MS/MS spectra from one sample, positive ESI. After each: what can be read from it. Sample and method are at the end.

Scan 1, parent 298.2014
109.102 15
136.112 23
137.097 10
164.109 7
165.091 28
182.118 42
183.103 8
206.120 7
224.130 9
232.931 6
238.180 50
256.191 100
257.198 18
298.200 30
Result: Tentative composition C16H28NO4+. RT 4.2 min.
Peak assignments: 136.112 C9H14N+; 165.091 C10H13O2+; 182.118 C10H16NO2+; 238.180 C14H24NO2+ (loss of C2H4O2); 256.191 C14H26NO3+ (loss of C2H2O); 298.200 precursor

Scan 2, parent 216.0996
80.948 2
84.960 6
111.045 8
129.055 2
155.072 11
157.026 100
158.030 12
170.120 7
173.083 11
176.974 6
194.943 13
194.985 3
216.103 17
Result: The ion is C11H15NNaO2+. This ion alone may not settle the call. RT 2.6 min.
Peak assignments: 157.026 C8H6NaO2+ (loss of C3H9N)

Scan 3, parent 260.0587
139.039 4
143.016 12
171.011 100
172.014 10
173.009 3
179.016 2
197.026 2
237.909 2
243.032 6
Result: The ion is C10H14NO5S+. RT 0.9 min.
Peak assignments: 143.016 C6H7O2S+; 171.011 C7H7O3S+ (loss of C3H7NO2); 243.032 C10H11O5S+ (loss of NH3)

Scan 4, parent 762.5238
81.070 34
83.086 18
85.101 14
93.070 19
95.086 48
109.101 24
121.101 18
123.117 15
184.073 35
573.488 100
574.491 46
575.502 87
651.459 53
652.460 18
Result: Level 4: C40H77NO10P+. RT 5.6 min.
Peak assignments: 81.070 C6H9+; 83.086 C6H11+; 85.101 C6H13+; 93.070 C7H9+; 95.086 C7H11+; 109.101 C8H13+; 121.101 C9H13+; 123.117 C9H15+; 184.073 C5H15NO4P+; 573.488 C37H65O4+; 575.502 C37H67O4+; 651.459 C34H68O9P+

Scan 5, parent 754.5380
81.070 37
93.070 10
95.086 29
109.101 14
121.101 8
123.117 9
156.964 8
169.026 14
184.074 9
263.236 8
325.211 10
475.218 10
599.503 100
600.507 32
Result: The ion is C42H77NO8P+. Likely class: Glycerophospholipids. RT 6.8 min.
Peak assignments: 81.070 C6H9+; 93.070 C7H9+; 95.086 C7H11+; 109.101 C8H13+; 121.101 C9H13+; 123.117 C9H15+; 169.026 C4H10O5P+; 184.074 C5H15NO4P+; 263.236 C18H31O+; 599.503 C39H67O4+

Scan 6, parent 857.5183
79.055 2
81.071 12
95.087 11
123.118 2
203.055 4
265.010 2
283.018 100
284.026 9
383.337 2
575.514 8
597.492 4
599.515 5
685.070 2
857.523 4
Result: [M+Na]+ of PI 34:2, C43H79O13P. RT 4.7 min.
Peak assignments: 81.071 C6H9+; 95.087 C7H11+; 203.055 C8H11O6+; 283.018 C6H13NaO9P+; 857.523 precursor

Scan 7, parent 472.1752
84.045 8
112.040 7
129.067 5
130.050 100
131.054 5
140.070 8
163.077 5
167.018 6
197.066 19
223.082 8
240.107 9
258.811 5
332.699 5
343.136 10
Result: C20H30N3O8S+; most likely C20H29N3O8S as [M+H]+. No structure assigned. Likely class: Carboxylic acids and derivatives. RT 2.8 min.
Peak assignments: 84.045 C4H6NO+; 112.040 C5H6NO2+; 130.050 C5H8NO3+; 167.018 C4H7O7+; 197.066 C6H13O7+; 223.082 C8H15O7+
Chance of each structure for C20H29N3O8S [M+H]+: 11% CC(C)(C)c1cc(O)c(SCC(NC(=O)CCC(N)C(=O)O)C(=O)NCC(=O)O)cc1O; 89% something else

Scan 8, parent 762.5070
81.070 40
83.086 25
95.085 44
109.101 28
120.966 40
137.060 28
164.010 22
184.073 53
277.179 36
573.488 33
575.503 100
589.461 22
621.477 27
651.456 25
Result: The ion is best explained as C43H73NO8P+. RT 5.2 min.
Peak assignments: 81.070 C6H9+; 83.086 C6H11+; 95.085 C7H11+; 109.101 C8H13+; 137.060 C8H9O2+; 164.010 C4H7NO4P+; 184.073 C5H15NO4P+; 277.179 C17H25O3+; 573.488 C37H65O4+; 575.503 C37H67O4+; 651.456 C41H64O4P+

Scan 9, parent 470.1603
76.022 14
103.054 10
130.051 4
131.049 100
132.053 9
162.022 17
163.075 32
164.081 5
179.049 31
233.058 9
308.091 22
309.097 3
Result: C20H28N3O8S+; most likely C20H27N3O8S as [M+H]+. No structure assigned. Likely class: Carboxylic acids and derivatives. RT 2.3 min.
Peak assignments: 76.022 C2H6NS+; 103.054 C8H7+; 131.049 C9H7O+; 162.022 C5H8NO3S+; 163.075 C10H11O2+
Chance of each structure for C20H27N3O8S [M+H]+: 23% COc1cc(C=CCSCC(NC(=O)CCC(N)C(=O)O)C(=O)NCC(=O)O)ccc1O; 5% COc1cc(C=CCNC(CCC(=O)NC(CS)C(=O)NCC(=O)O)C(=O)O)ccc1O (in silico); 72% something else

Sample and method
Organism: Zea mays
Instrument: Q-Exactive
Preparation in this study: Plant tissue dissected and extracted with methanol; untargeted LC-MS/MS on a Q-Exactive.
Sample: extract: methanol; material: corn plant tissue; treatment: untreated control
Dataset: Corn-Bacillus Interaction V
Keywords: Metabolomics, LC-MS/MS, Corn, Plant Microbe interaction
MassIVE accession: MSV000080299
